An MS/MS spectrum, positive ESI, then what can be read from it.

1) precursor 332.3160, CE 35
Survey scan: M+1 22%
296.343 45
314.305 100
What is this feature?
The ion is C19H42NO3+. (p = 0.96). Eluted at 32.9 min.

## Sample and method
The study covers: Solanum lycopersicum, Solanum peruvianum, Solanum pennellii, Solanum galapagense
MS platform: LTQ-FT (Thermo Fisher Scientific)
Run details: cultivar: LA3858; tissue: fruit; organism: Solanum peruvianum
Data set: Comparison of fruit metabolites among tomato varieties 2
